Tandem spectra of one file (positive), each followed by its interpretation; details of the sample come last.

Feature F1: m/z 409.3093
> 50 %: 69.0698 [C5H9+]. 10–50 %: 57.0701 [C4H9+],83.0854 [C6H11+],125.1323 [C9H17+],409.3091 [C28H41O2+ precursor]. ≤ 10 %: 55.0544,67.0542,81.0698 [C6H9+],95.0854,109.1010 [C8H13+],155.0852 [C12H11+],171.1164 [C13H15+],183.1165 [C14H15+],223.1477,249.1633 [C19H21+],265.1583 [C19H21O+],267.1739 [C19H23O+],391.2985 [C28H39O+ loss of H2O].
ID: Composition C28H41O2+; not identified further. (p = 0.97). RT 8.5 min.

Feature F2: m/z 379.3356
> 50 %: 69.0699 [C5H9+]. 10–50 %: 57.0701 [C4H9+],81.0698 [C6H9+],83.0854 [C6H11+],95.0854 [C7H11+],109.1011 [C8H13+],125.1323 [C9H17+],145.1010 [C11H13+],159.1167 [C12H15+],189.0055,253.1944 [C19H25+],379.3347 [C28H43+ precursor]. ≤ 10 %: 107.0854 [C8H11+],123.1166 [C9H15+],157.1010 [C12H13+],185.0104,203.0210,339.1825.
ID: Composition C28H43+; not identified further. (p = 1.00). RT 8.5 min.
Structure candidates, most likely first: Ergosterol, CC(C)C(C)C=CC(C)C1CCC2C3=CC=C4CC(O)CCC4(C)C3CCC21C as [M+H-H2O]+: 0.26 | CC(C)C(C)C=CC(C)C1CCC2C3C(O)C=C4CC(O)CCC4(C)C3CCC12C as [M+H-2H2O]+: 0.08 | CC1=C(C=CC2=CCCC3(C)C2CCC3C(C)C=CC(C)C(C)C)CC(O)CC1 as [M+H-H2O]+: 0.04 | ergosta-7,22-diene-3beta,6beta-diol, CC(C)C(C)C=CC(C)C1CCC2C3=CC(O)C4CC(O)CCC4(C)C3CCC21C as [M+H-2H2O]+: 0.03 | none of these: 0.59

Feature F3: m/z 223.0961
> 50 %: 181.0857 [C10H13O3+ loss of C2H2O],223.0959 [C12H15O4+ precursor]. 10–50 %: 111.0439 [C6H7O2+],145.0645 [C10H9O+ loss of C2H6O3],200.9721,205.0855 [C12H13O3+ loss of H2O]. ≤ 10 %: 113.9635,147.0438 [C9H7O2+ loss of C3H8O2],147.0802 [C10H11O+ loss of C2H4O3],149.0595 [C9H9O2+ loss of C3H6O2],155.9745,159.9688,173.0594 [C11H9O2+ loss of CH6O2],177.0907 [C11H13O2+ loss of CH2O2],177.9561,179.1064 [C11H15O2+ loss of CO2],182.0903,191.0700 [C11H11O3+ loss of CH4O].
ID: Likely formula C12H14O4 ([M+H]+, ion C12H15O4+). (p = 0.83). RT 8.5 min.
Structure candidates for C12H14O4 [M+H]+, most likely first: Phomapyrone D, COc1cc(C(C)=CC(C)=O)oc(=O)c1C: 0.12 | COc1cc(=O)oc(C(C)=CC(C)=O)c1C (in silico): 0.04 | Chenopodolan F, COC1=C(C)OC2OC(C)=CC(C(C)=O)=C12: 0.03 | COc1cc(C=C(C)C(C)=O)oc(=O)c1C (in silico): 0.03 | none of these: 0.78

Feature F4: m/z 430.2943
> 50 %: 214.1071 [C10H16NO4+],412.2838 [C26H38NO3+ loss of H2O]. 10–50 %: 161.1322 [C12H17+],170.1173 [C9H16NO2+],182.1174 [C10H16NO2+],340.2264 [C22H30NO2+ loss of C4H10O2],358.2371 [C22H32NO3+ loss of C4H8O],394.2732 [C26H36NO2+ loss of 2 H2O],413.2871,430.2939 [C26H40NO4+ precursor]. ≤ 10 %: 163.1479 [C12H19+],196.0964 [C10H14NO3+],196.1331 [C11H18NO2+],213.1635 [C16H21+],215.1107,225.1635 [C17H21+],316.2264 [C20H30NO2+],388.2842 [C24H38NO3+ loss of C2H2O].
ID: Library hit: CCC(C)c1c(O)c(C(=O)C2C3C(C)CC(C)CC3C=CC2C2(C)OC2C)c(O)n1C; C26H39NO4; [M+H]+. RT 8.5 min.

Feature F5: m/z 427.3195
> 50 %: 69.0699 [C5H9+]. 10–50 %: 57.0701 [C4H9+],81.0698 [C6H9+],83.0854 [C6H11+],125.1324 [C9H17+],191.1064 [C12H15O2+],285.1846 [C19H25O2+],409.3102 [C28H41O2+ loss of H2O],427.3206 [C28H43O3+ precursor]. ≤ 10 %: 55.0545 [C4H7+],95.0854 [C7H11+],99.0439 [C5H7O2+],107.0854 [C8H11+],109.1011 [C8H13+],133.1010 [C10H13+],267.1741 [C19H23O+],303.1944 [C19H27O3+],381.3149 [C27H41O+ loss of CH2O2].
ID: Composition C28H43O3+; not identified further. Likely class: Steroids and steroid derivatives. (p = 1.00). RT 8.5 min.

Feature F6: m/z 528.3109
> 50 %: 251.1273 [C14H19O4+]. 10–50 %: 69.0714,95.0871,107.0507,107.0871,109.1027,119.0871,133.1010 [C10H13+],135.1167 [C10H15+],141.0545 [C7H9O3+],147.1166 [C11H15+],173.1323 [C13H17+],209.1165 [C12H17O3+],229.1947 [C17H25+],233.1166 [C14H17O3+],255.1739 [C18H23O+],323.2363 [C23H31O+],510.2891.
ID: Composition C34H42NO4+; not identified further. (p = 0.98). RT 8.5 min.

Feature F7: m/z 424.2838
> 50 %: 424.2837 [C27H38NO3+ precursor]. 10–50 %: 69.0699 [C5H9+],158.0598 [C10H8NO+]. ≤ 10 %: 57.0701 [C4H9+],81.0698 [C6H9+],83.0854 [C6H11+],95.0854 [C7H11+],107.0854 [C8H11+],109.1011 [C8H13+],135.1168 [C10H15+],148.0390 [C8H6NO2+],159.0639,172.0753 [C11H10NO+],221.0442,254.1534 [C17H20NO+],282.1483 [C18H20NO2+],406.2727 [C27H36NO2+ loss of H2O],407.2884.
ID: Composition C27H38NO3+; not identified further. (p = 0.98). RT 8.6 min.

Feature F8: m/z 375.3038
> 50 %: 375.3038 [C28H39+ precursor]. 10–50 %: 69.0699 [C5H9+],83.0854 [C6H11+],157.1010 [C12H13+],249.1634 [C19H21+],250.1705 [C19H22+•],251.1787 [C19H23+]. ≤ 10 %: 55.0545 [C4H7+],57.0701 [C4H9+],81.0698 [C6H9+],95.0854 [C7H11+],109.1011 [C8H13+],195.1167 [C15H15+],197.1323 [C15H17+],209.1322 [C16H17+],221.1321 [C17H17+],223.1477 [C17H19+],235.1478 [C18H19+].
ID: Composition C28H39+; not identified further. (p = 1.00). RT 8.6 min.

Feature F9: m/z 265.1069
> 50 %: 139.0388 [C7H7O3+],168.0779 [C9H12O3+•],203.1064 [C13H15O2+ loss of CH2O3],265.1068 [C14H17O5+ precursor]. 10–50 %: 67.0543 [C5H7+],69.0699 [C5H9+],81.0698 [C6H9+],83.0490 [C5H7O+],83.0854 [C6H11+],95.0854 [C7H11+],97.1011 [C7H13+],109.1011 [C8H13+],121.1010,135.1167 [C10H15+],149.1323 [C11H17+],247.0960 [C14H15O4+ loss of H2O],247.1479,247.2416.
ID: Composition C14H17O5+; not identified further. (p = 1.00). RT 8.6 min.

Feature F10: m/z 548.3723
> 50 %: 69.0699 [C5H9+],120.0442 [C7H6NO+],193.0857 [C11H13O3+],385.3094 [C26H41O2+],530.3624 [C35H48NO3+ loss of H2O]. 10–50 %: 57.0701 [C4H9+],81.0698 [C6H9+],83.0854 [C6H11+],95.0854 [C7H11+],150.0548 [C8H8NO2+],151.0751 [C9H11O2+],165.0908 [C10H13O2+],194.0891,393.3150 [C28H41O+],512.3516 [C35H46NO2+ loss of 2 H2O],531.3654,548.3751 [C35H50NO4+ precursor]. ≤ 10 %: 513.3541.
ID: Best ion formula, uncertain: C35H50NO4+. (p = 0.77). RT 8.6 min.

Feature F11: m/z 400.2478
> 50 %: 120.0442 [C7H6NO+]. 10–50 %: 81.0698 [C6H9+],107.0854 [C8H11+],138.0548 [C7H8NO2+],145.1010 [C11H13+],196.0966 [C10H14NO3+],200.0915 [C9H14NO4+],201.1635 [C15H21+]. ≤ 10 %: 69.0699 [C5H9+],95.0854 [C7H11+],105.0698 [C8H9+],109.1011 [C8H13+],119.0854 [C9H11+],156.1017 [C8H14NO2+],159.1166 [C12H15+],178.0860 [C10H12NO2+],382.2742,400.2456 [C24H34NO4+ precursor].
ID: Likely formula C24H33NO4 ([M+H]+, ion C24H34NO4+). (p = 0.93). RT 8.6 min.
Structure candidates for C24H33NO4 [M+H]+, most likely first: CC=CC=CC1C=CC2CC(C)CCC2C1(C)C(=O)C1C(=O)NC(C(C)O)C1=O: 0.17 | CC=CC=CC1C=CC2CC(C)CCC2C1(C)C(=O)C1=C(O)C(CO)N(C)C1=O (in silico): 0.07 | none of these: 0.76

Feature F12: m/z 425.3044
> 50 %: 69.0699 [C5H9+]. 10–50 %: 57.0701 [C4H9+],83.0854 [C6H11+],125.1323 [C9H17+],255.1740 [C18H23O+],283.1690 [C19H23O2+],407.2937 [C28H39O2+ loss of H2O],425.3038 [C28H41O3+ precursor]. ≤ 10 %: 81.0698 [C6H9+],95.0854 [C7H11+],107.0854 [C8H11+],135.1167 [C10H15+],147.1166 [C11H15+],149.1323 [C11H17+],161.0959 [C11H13O+],197.1323 [C15H17+],379.2991 [C27H39O+ loss of CH2O2],397.3094 [C27H41O2+ loss of CO].
ID: Composition C28H41O3+; not identified further. (p = 0.99). RT 8.6 min.

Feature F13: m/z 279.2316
> 50 %: 67.0543 [C5H7+],81.0698 [C6H9+],95.0854 [C7H11+]. 10–50 %: 69.0699 [C5H9+],93.0698 [C7H9+],107.0854 [C8H11+],109.1011 [C8H13+],121.1011,123.1167 [C9H15+],137.1324 [C10H17+],149.0232,173.1323,279.2324 [C18H31O2+ precursor]. ≤ 10 %: 83.0854 [C6H11+],135.1166 [C10H15+],147.1167 [C11H15+],149.1323 [C11H17+],151.1479 [C11H19+].
ID: Composition C18H31O2+; not identified further. Likely class: Fatty Acyls. (p = 1.00). RT 8.6 min.

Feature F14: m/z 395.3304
> 50 %: 69.0699 [C5H9+]. 10–50 %: 57.0701 [C4H9+],81.0698 [C6H9+],83.0854 [C6H11+],125.1323 [C9H17+],251.1790 [C19H23+],377.3192 [C28H41+ loss of H2O],395.3291 [C28H43O+ precursor]. ≤ 10 %: 95.0854 [C7H11+],109.1011 [C8H13+],157.1010 [C12H13+],199.1478 [C15H19+],211.1480 [C16H19+],213.1635 [C16H21+],253.1946 [C19H25+],269.1890 [C19H25O+],293.2259 [C22H29+],311.2365 [C22H31O+ loss of C6H12].
ID: Composition C28H43O+; not identified further. Likely class: Steroids and steroid derivatives. (p = 1.00). RT 8.6 min.

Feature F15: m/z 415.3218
> 50 %: 271.2053 [C19H27O+]. 10–50 %: 69.0699 [C5H9+],119.0854 [C9H11+],161.1322 [C12H17+],214.1070,253.1947 [C19H25+],272.2086,398.2670,415.3190 [C27H43O3+ precursor]. ≤ 10 %: 107.0854 [C8H11+],109.1011 [C8H13+],121.1010,157.1009 [C12H13+],159.1166 [C12H15+],170.1173,200.0915,396.3346,397.2937.
ID: Composition C27H43O3+; not identified further. (p = 1.00). RT 8.6 min.

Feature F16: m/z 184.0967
> 50 %: 184.0964 [C9H14NO3+ precursor]. 10–50 %: 125.0595 [C7H9O2+ loss of C2H5NO],139.0752 [C8H11O2+ loss of CH3NO],167.0700 [C9H11O3+ loss of NH3]. ≤ 10 %: 81.0698 [C6H9+],93.0698 [C7H9+ loss of C2H5NO3],97.0647 [C6H9O+ loss of C3H5NO2],117.9795,121.0647 [C8H9O+ loss of CH5NO2],121.1010,123.0439 [C7H7O2+ loss of C2H7NO],141.0543 [C7H9O3+ loss of C2H5N],141.9831,142.0496 [C6H8NO3+ loss of C3H6],142.0862 [C7H12NO2+ loss of C2H2O],157.0858 [C8H13O3+ loss of HCN],166.0857 [C9H12NO2+ loss of H2O],167.1062.
ID: Composition C9H14NO3+; not identified further. (p = 0.99). RT 8.7 min.

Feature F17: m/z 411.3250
> 50 %: 69.0699 [C5H9+],411.3248 [C28H43O2+ precursor]. 10–50 %: 83.0854 [C6H11+],109.1010 [C8H13+]. ≤ 10 %: 57.0701 [C4H9+],81.0698 [C6H9+],95.0854 [C7H11+],123.1166 [C9H15+],125.1323 [C9H17+],173.0958 [C12H13O+],182.1173,191.1064 [C12H15O2+],214.1071,269.1896 [C19H25O+],285.1844 [C19H25O2+],287.2000 [C19H27O2+],315.2310 [C21H31O2+ loss of C7H12],393.3143 [C28H41O+ loss of H2O].
ID: Likely formula C28H42O2 ([M+H]+, ion C28H43O2+). Likely class: Steroids and steroid derivatives. (p = 0.78). RT 8.7 min.
Structure candidates for C28H42O2 [M+H]+, most likely first: cyathisterone, CC(C)C(C)C=CC(C)C1CCC2C3=CC(=O)C4CC(=O)CCC4(C)C3CCC21C: 0.08 | CC(C)C(C)C=CC(C)C1CCC2C3=CC=C4CC(O)CCC4(C)C3C(=O)CC21C: 0.04 | none of these: 0.88

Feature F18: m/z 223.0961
> 50 %: 181.0856 [C10H13O3+ loss of C2H2O],223.0960 [C12H15O4+ precursor]. 10–50 %: 111.0439 [C6H7O2+],145.0645 [C10H9O+ loss of C2H6O3],155.9745,200.9720,205.0856 [C12H13O3+ loss of H2O]. ≤ 10 %: 95.0853 [C7H11+],147.0438 [C9H7O2+ loss of C3H8O2],147.0802 [C10H11O+ loss of C2H4O3],153.0907 [C9H13O2+ loss of C3H2O2],173.0596 [C11H9O2+ loss of CH6O2],177.0909 [C11H13O2+ loss of CH2O2],177.9561,179.1064 [C11H15O2+ loss of CO2],182.0903,183.1011,191.0701 [C11H11O3+ loss of CH4O].
ID: Composition C12H15O4+; not identified further. (p = 1.00). RT 8.7 min.

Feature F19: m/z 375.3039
> 50 %: 375.3037 [C28H39+ precursor]. 10–50 %: 69.0699 [C5H9+],249.1634 [C19H21+],250.1706 [C19H22+•]. ≤ 10 %: 55.0545 [C4H7+],57.0701 [C4H9+],81.0698 [C6H9+],83.0854 [C6H11+],95.0854 [C7H11+],109.1010 [C8H13+],157.1009 [C12H13+],195.1166 [C15H15+],197.1322 [C15H17+],209.1321 [C16H17+],223.1478 [C17H19+],225.1634 [C17H21+],235.1476 [C18H19+],251.1783 [C19H23+].
ID: Composition C28H39+; not identified further. (p = 1.00). RT 8.7 min.

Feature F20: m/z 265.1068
> 50 %: 139.0388 [C7H7O3+],168.0778 [C9H12O3+•],203.1063 [C13H15O2+ loss of CH2O3],265.1067 [C14H17O5+ precursor]. 10–50 %: 83.0490 [C5H7O+],95.0854 [C7H11+],237.1633,247.0960 [C14H15O4+ loss of H2O]. ≤ 10 %: 69.0699 [C5H9+],81.0698 [C6H9+],83.0854 [C6H11+],109.1010 [C8H13+],121.1009,135.0438 [C8H7O2+],167.0700 [C9H11O3+ loss of C5H6O2],204.1096,219.1006 [C13H15O3+ loss of CH2O2],247.1481.
ID: Composition C14H17O5+; not identified further. (p = 1.00). RT 8.8 min.

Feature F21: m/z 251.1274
> 50 %: 251.1272 [C14H19O4+ precursor]. 10–50 %: 111.0803 [C7H11O+],139.0388 [C7H7O3+],141.0544 [C7H9O3+],157.1009 [C12H13+ loss of C2H6O4],177.0908 [C11H13O2+ loss of C3H6O2],181.0857 [C10H13O3+ loss of C4H6O],195.1167,205.0858 [C12H13O3+ loss of C2H6O],207.1012 [C12H15O3+ loss of C2H4O],209.1167 [C12H17O3+ loss of C2H2O]. ≤ 10 %: 83.0490 [C5H7O+],139.0751 [C8H11O2+],173.0957 [C12H13O+ loss of C2H6O3],191.1064 [C12H15O2+ loss of C2H4O2],208.1082 [C12H16O3+•],209.1329,233.1164 [C14H17O3+ loss of H2O].
ID: Composition C14H19O4+; not identified further. (p = 1.00). RT 8.8 min.

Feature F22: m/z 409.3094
> 50 %: 69.0699 [C5H9+],409.3090 [C28H41O2+ precursor]. 10–50 %: 57.0701 [C4H9+],81.0698 [C6H9+],83.0854 [C6H11+],95.0854 [C7H11+],125.1323 [C9H17+],189.0908 [C12H13O2+],191.1064 [C12H15O2+],267.1740 [C19H23O+],391.2984 [C28H39O+ loss of H2O]. ≤ 10 %: 55.0545 [C4H7+],107.0854 [C8H11+],109.1011 [C8H13+],121.1009,135.1167 [C10H15+],173.0959 [C12H13O+],285.1843 [C19H25O2+].
ID: Likely formula C28H40O2 ([M+H]+, ion C28H41O2+). (p = 0.78). RT 8.8 min.
Structure candidates for C28H40O2 [M+H]+, most likely first: ganodesterone, CC(C)C(C)C=CC(C)C1CCC2C3=CC(=O)C4=CC(=O)CCC4(C)C3CCC21C: 0.14 | CC(C)C(C)C=CC(C)C1CCC2C3=C(CCC21C)C1(C)CCC(=O)CC1=CC3=O (in silico): 0.10 | none of these: 0.76

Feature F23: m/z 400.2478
> 50 %: 201.1635 [C15H21+]. 10–50 %: 69.0699 [C5H9+],81.0698 [C6H9+],95.0854 [C7H11+],105.0698 [C8H9+],107.0854 [C8H11+],119.0854 [C9H11+],120.0442 [C7H6NO+],145.1010 [C11H13+],156.1017 [C8H14NO2+],159.1166 [C12H15+],178.0860 [C10H12NO2+],196.0966 [C10H14NO3+],200.0915 [C9H14NO4+],345.1606,382.2345,382.2731,400.2444 [C24H34NO4+ precursor].
ID: Likely formula C24H33NO4 ([M+H]+, ion C24H34NO4+). (p = 0.96). RT 8.8 min.
Structure candidates for C24H33NO4 [M+H]+, most likely first: CC=CC=CC1C=CC2CC(C)CCC2C1(C)C(=O)C1C(=O)NC(C(C)O)C1=O: 0.17 | CC=CC=CC1C=CC2CC(C)CCC2C1(C)C(=O)C1=C(O)C(CO)N(C)C1=O (in silico): 0.07 | none of these: 0.76

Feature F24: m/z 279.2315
> 50 %: 67.0543 [C5H7+],81.0698 [C6H9+],95.0854 [C7H11+]. 10–50 %: 69.0698 [C5H9+],107.0854 [C8H11+],109.1011 [C8H13+],121.1010,123.1167 [C9H15+],135.1167 [C10H15+],137.1323 [C10H17+],149.0232,173.1322,279.2330 [C18H31O2+ precursor]. ≤ 10 %: 83.0854 [C6H11+],93.0698 [C7H9+],97.1011 [C7H13+],149.1323 [C11H17+],151.1479 [C11H19+].
ID: Composition C18H31O2+; not identified further. Likely class: Fatty Acyls. (p = 1.00). RT 8.8 min.

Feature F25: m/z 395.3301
> 50 %: 69.0699 [C5H9+]. 10–50 %: 57.0701 [C4H9+],83.0854 [C6H11+],125.1324 [C9H17+],251.1790 [C19H23+],377.3195 [C28H41+ loss of H2O],395.3305 [C28H43O+ precursor]. ≤ 10 %: 81.0698 [C6H9+],95.0854 [C7H11+],109.1011 [C8H13+],157.1009 [C12H13+],199.1479 [C15H19+],211.1479 [C16H19+],213.1634 [C16H21+],253.1948 [C19H25+],269.1897 [C19H25O+],293.2259 [C22H29+],311.2364 [C22H31O+ loss of C6H12].
ID: Composition C28H43O+; not identified further. Likely class: Steroids and steroid derivatives. (p = 1.00). RT 8.8 min.

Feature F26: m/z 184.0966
> 50 %: 184.0963 [C9H14NO3+ precursor]. 10–50 %: 125.0595 [C7H9O2+ loss of C2H5NO],139.0751 [C8H11O2+ loss of CH3NO],167.0700 [C9H11O3+ loss of NH3]. ≤ 10 %: 72.0807 [C4H10N+],81.0697 [C6H9+],93.0697 [C7H9+ loss of C2H5NO3],97.0646 [C6H9O+ loss of C3H5NO2],121.0647 [C8H9O+ loss of CH5NO2],121.1010,123.0438 [C7H7O2+ loss of C2H7NO],141.0543 [C7H9O3+ loss of C2H5N],141.9831,142.0495 [C6H8NO3+ loss of C3H6],142.0861 [C7H12NO2+ loss of C2H2O],157.0857 [C8H13O3+ loss of HCN],166.0857 [C9H12NO2+ loss of H2O],167.1062.
ID: Composition C9H14NO3+; not identified further. (p = 1.00). RT 8.8 min.

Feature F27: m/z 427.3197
> 50 %: 69.0699 [C5H9+]. 10–50 %: 57.0701 [C4H9+],81.0698 [C6H9+],83.0854 [C6H11+],95.0854 [C7H11+],109.1010 [C8H13+],125.1323 [C9H17+],285.1845 [C19H25O2+],353.2831 [C25H37O+ loss of C3H6O2],409.3098 [C28H41O2+ loss of H2O],411.3250,427.3154 [C28H43O3+ precursor]. ≤ 10 %: 107.0854 [C8H11+],119.0854 [C9H11+],135.0803 [C9H11O+],191.1064 [C12H15O2+],267.1736 [C19H23O+],337.2883 [C25H37+ loss of C3H6O3].
ID: Composition C28H43O3+; not identified further. Likely class: Steroids and steroid derivatives. (p = 1.00). RT 8.9 min.
Structure candidates for C28H42O3 [M+H]+, most likely first: 5,8-Epidioxyergosta-6,9(11),22-trien-3-ol, CC(C)C(C)C=CC(C)C1CCC2C34C=CC5(CC(O)CCC5(C)C3=CCC12C)OO4: 0.12 | none of these: 0.88

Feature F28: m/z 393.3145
> 50 %: 268.1818 [C19H24O+•],393.3145 [C28H41O+ precursor]. 10–50 %: 69.0699 [C5H9+],173.0958 [C12H13O+],269.1869. ≤ 10 %: 57.0701 [C4H9+],81.0698 [C6H9+],83.0854 [C6H11+],95.0854 [C7H11+],109.1010 [C8H13+],125.1323 [C9H17+],199.1116 [C14H15O+],211.1478 [C16H19+],215.1428 [C15H19O+],241.1582 [C17H21O+],253.1582 [C18H21O+],267.1739 [C19H23O+],375.3041 [C28H39+ loss of H2O].
ID: Composition C28H41O+; not identified further. (p = 0.95). RT 8.9 min.

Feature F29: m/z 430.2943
> 50 %: 214.1070 [C10H16NO4+],412.2835 [C26H38NO3+ loss of H2O]. 10–50 %: 69.0699 [C5H9+],161.1322 [C12H17+],170.1172 [C9H16NO2+],182.1173 [C10H16NO2+],340.2262 [C22H30NO2+ loss of C4H10O2],358.2370 [C22H32NO3+ loss of C4H8O],394.2733 [C26H36NO2+ loss of 2 H2O],413.2868,430.2920 [C26H40NO4+ precursor]. ≤ 10 %: 81.0698 [C6H9+],163.1478 [C12H19+],196.0966 [C10H14NO3+],196.1332 [C11H18NO2+],213.1635 [C16H21+],215.1105,316.2263 [C20H30NO2+].
ID: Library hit: CC1CC(C)C2C(C=CC(C3(C)OC3C)C2C(=O)c2c(O)c(C(C)CC)n(C)c2O)C1; C26H39NO4; [M+H]+. RT 8.9 min.

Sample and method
Sample origin: Alternaria
Acquired on: Q Exactive
Material: fungal culture extract
Time: 3 weeks
Method: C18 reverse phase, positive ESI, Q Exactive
Extract: ethyl acetate
Study: Chemical and Genetic Fungal Diversity
Keywords: LCMS, ALTERNARIA
Repository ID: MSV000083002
